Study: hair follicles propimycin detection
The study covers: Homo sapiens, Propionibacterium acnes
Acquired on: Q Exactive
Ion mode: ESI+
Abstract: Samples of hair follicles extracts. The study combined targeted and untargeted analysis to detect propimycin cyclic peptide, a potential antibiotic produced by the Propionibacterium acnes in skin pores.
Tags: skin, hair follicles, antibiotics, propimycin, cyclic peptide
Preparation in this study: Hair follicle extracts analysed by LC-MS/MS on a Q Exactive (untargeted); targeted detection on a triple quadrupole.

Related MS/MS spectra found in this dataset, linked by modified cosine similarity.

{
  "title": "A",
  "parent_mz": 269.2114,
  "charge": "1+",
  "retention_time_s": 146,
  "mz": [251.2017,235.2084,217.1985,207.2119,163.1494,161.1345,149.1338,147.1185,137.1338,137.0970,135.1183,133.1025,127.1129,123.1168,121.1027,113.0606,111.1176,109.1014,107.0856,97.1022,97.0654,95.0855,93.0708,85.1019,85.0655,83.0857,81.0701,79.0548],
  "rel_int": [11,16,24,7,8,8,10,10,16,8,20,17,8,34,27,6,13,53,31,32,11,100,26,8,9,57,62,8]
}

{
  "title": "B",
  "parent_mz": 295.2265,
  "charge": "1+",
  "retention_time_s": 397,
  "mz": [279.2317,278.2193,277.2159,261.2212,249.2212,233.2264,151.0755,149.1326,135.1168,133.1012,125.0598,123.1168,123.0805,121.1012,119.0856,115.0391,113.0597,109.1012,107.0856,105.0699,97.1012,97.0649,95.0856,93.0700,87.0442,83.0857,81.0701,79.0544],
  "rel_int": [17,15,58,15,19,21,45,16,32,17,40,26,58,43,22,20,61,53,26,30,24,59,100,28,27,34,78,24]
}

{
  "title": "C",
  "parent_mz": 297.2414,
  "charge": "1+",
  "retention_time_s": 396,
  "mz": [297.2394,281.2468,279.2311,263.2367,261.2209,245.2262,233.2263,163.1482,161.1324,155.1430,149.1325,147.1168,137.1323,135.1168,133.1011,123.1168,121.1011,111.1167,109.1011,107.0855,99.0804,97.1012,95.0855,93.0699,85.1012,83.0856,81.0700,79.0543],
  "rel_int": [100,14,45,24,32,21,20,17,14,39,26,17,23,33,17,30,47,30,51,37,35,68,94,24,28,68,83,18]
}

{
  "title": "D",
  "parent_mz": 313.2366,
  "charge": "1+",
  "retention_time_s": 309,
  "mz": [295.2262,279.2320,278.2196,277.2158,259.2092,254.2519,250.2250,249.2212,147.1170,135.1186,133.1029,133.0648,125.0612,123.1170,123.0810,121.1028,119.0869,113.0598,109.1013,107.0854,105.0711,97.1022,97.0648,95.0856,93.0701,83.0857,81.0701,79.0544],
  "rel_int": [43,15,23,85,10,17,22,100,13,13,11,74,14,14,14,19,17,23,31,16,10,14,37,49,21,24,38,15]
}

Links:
C vs A: delta m/z 28.0300, +C2H4
C vs B: delta m/z 2.0149, +H2
D vs B: delta m/z 18.0101, +H2O

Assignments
C: [M+H]+ of C18H32O3. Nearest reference: FA 18:2;O; the fit is partial. The places of the oxygens and of any double bond are not determined.
A: Level 3: related to the [M+H-H2O]+ ion of Brassylic acid, O=C(O)CCCCCCCCCCCC(=O)O, with +C3H6 (+42.0470 Da). Ion formula C16H29O3+. Treat the relationship as a lead only.
B: Peaks explained: 113.0597 C6H9O2+, 97.0649 C6H9O+, 95.0856 C7H11+, 81.0701 C6H9+. Composition C18H31O3+; not identified further. Estimated probability 0.99.
D: Fragments: 277.2158 C18H29O2+, 249.2212 C17H29O+, 133.0648 C9H9O+. Composition C18H33O4+; not identified further. Estimated probability 0.99.
